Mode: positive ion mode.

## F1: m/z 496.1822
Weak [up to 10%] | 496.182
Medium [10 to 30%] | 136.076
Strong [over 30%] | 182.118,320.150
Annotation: Ion formula C23H30NO11+; adduct and structure open. CE 25.
Fragment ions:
136.076 C8H10NO+
182.118 C10H16NO2+
320.150 C17H22NO5+ loss of C6H8O6
496.182 C23H30NO11+ (precursor)

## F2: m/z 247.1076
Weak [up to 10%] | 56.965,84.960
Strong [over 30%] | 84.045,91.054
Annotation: C13H15N2O3+; most likely C13H14N2O3 as [M+H]+. No structure assigned. CE 50.
Chance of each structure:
Antineoplaston A10, O=C1CCC(NC(=O)Cc2ccccc2)C(=O)N1 as [M+H]+ (0.30)
O=C1CCC(NC(=O)C2=CCC=CC=C2)C(=O)N1 as [M+H]+ (0.04)
Phenylacetylglutamine, NC(=O)CCC(NC(=O)Cc1ccccc1)C(=O)O as [M+H-H2O]+ (0.04)
other (0.62)
Fragment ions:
84.045 C4H6NO+ loss of C9H9NO2
91.054 C7H7+ loss of C6H8N2O3

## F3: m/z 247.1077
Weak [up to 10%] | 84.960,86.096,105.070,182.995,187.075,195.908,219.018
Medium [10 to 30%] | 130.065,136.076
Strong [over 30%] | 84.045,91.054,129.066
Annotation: Level 3: C13H14N2O3 | [M+H]+ | Antineoplaston A10 or isomer | O=C1CCC(NC(=O)Cc2ccccc2)C(=O)N1. CE 30.
Fragment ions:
84.045 C4H6NO+ loss of C9H9NO2
91.054 C7H7+ loss of C6H8N2O3
129.066 C5H9N2O2+ loss of C8H6O
136.076 C8H10NO+ loss of C5H5NO2

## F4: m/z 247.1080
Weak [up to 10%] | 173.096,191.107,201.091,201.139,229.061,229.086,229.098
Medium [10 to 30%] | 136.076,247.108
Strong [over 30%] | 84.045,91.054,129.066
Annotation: Tentative: Antineoplaston A10 (C13H14N2O3, [M+H]+), O=C1CCC(NC(=O)Cc2ccccc2)C(=O)N1, or a close isomer. CE 25.
Fragment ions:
84.045 C4H6NO+ loss of C9H9NO2
91.054 C7H7+ loss of C6H8N2O3
129.066 C5H9N2O2+ loss of C8H6O
136.076 C8H10NO+ loss of C5H5NO2
229.098 C13H13N2O2+ loss of H2O
247.108 C13H15N2O3+ (precursor)

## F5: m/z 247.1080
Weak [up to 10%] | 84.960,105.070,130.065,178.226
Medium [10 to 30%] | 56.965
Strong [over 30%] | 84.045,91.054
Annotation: C13H15N2O3+; most likely C13H14N2O3 as [M+H]+. No structure assigned. CE 50.
Chance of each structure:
Antineoplaston A10, O=C1CCC(NC(=O)Cc2ccccc2)C(=O)N1 as [M+H]+ (0.30)
O=C1CCC(NC(=O)C2=CCC=CC=C2)C(=O)N1 as [M+H]+ (0.04)
Phenylacetylglutamine, NC(=O)CCC(NC(=O)Cc1ccccc1)C(=O)O as [M+H-H2O]+ (0.04)
other (0.62)
Fragment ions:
84.045 C4H6NO+ loss of C9H9NO2
91.054 C7H7+ loss of C6H8N2O3
105.070 C8H9+ loss of C5H6N2O3
130.065 C9H8N+ loss of C4H7NO3

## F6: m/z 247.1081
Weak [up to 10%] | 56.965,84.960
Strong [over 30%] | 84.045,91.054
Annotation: C13H15N2O3+; most likely C13H14N2O3 as [M+H]+. No structure assigned. CE 50.
Chance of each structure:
Antineoplaston A10, O=C1CCC(NC(=O)Cc2ccccc2)C(=O)N1 as [M+H]+ (0.30)
O=C1CCC(NC(=O)C2=CCC=CC=C2)C(=O)N1 as [M+H]+ (0.04)
Phenylacetylglutamine, NC(=O)CCC(NC(=O)Cc1ccccc1)C(=O)O as [M+H-H2O]+ (0.04)
other (0.62)
Fragment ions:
84.045 C4H6NO+ loss of C9H9NO2
91.054 C7H7+ loss of C6H8N2O3

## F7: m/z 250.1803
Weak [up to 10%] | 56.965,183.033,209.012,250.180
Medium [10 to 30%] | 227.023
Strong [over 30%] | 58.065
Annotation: C15H24NO2+; most likely C15H23NO2 as [M+H]+. No structure assigned. CE 30.
Chance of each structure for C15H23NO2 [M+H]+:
N,O-Desmethyltramadol, CN(C)CC1CCCCC1(O)c1cccc(O)c1 (0.43)
COc1cccc(C2(O)CCCC2CN(C)C)c1 (0.03)
other (0.54)
Fragment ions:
58.065 C3H8N+ loss of C12H16O2
250.180 C15H24NO2+ (precursor)

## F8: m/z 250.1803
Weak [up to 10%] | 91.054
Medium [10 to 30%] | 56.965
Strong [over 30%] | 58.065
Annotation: Ion formula C15H24NO2+; adduct and structure open. CE 50.
Chance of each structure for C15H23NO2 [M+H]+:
N,O-Desmethyltramadol, CN(C)CC1CCCCC1(O)c1cccc(O)c1 (0.41)
COc1cccc(C2(O)CCCC2CN(C)C)c1 (0.03)
other (0.56)
Fragment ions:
58.065 C3H8N+ loss of C12H16O2
91.054 C7H7+ loss of C8H17NO2

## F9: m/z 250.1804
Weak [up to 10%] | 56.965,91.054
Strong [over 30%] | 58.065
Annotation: Ion formula C15H24NO2+; adduct and structure open. CE 60.
Chance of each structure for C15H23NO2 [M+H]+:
N,O-Desmethyltramadol, CN(C)CC1CCCCC1(O)c1cccc(O)c1 (0.41)
COc1cccc(C2(O)CCCC2CN(C)C)c1 (0.03)
other (0.56)
Fragment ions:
58.065 C3H8N+ loss of C12H16O2
91.054 C7H7+ loss of C8H17NO2

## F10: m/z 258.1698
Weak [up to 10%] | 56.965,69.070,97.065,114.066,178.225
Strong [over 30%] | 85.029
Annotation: Ion formula C13H24NO4+; adduct and structure open. CE 50.
Fragment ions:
69.070 C5H9+ loss of C8H15NO4
85.029 C4H5O2+ loss of C9H19NO2
97.065 C6H9O+ loss of C7H15NO3

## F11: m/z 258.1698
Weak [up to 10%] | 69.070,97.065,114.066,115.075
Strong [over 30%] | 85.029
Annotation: Ion formula C13H24NO4+; adduct and structure open. CE 40.
Fragment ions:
69.070 C5H9+ loss of C8H15NO4
85.029 C4H5O2+ loss of C9H19NO2
97.065 C6H9O+ loss of C7H15NO3
115.075 C6H11O2+ loss of C7H13NO2

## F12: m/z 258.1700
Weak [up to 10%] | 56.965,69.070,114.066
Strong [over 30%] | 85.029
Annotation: Ion formula C13H24NO4+; adduct and structure open. CE 50.
Fragment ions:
69.070 C5H9+ loss of C8H15NO4
85.029 C4H5O2+ loss of C9H19NO2

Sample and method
Species named by the depositors: Homo sapiens
Project: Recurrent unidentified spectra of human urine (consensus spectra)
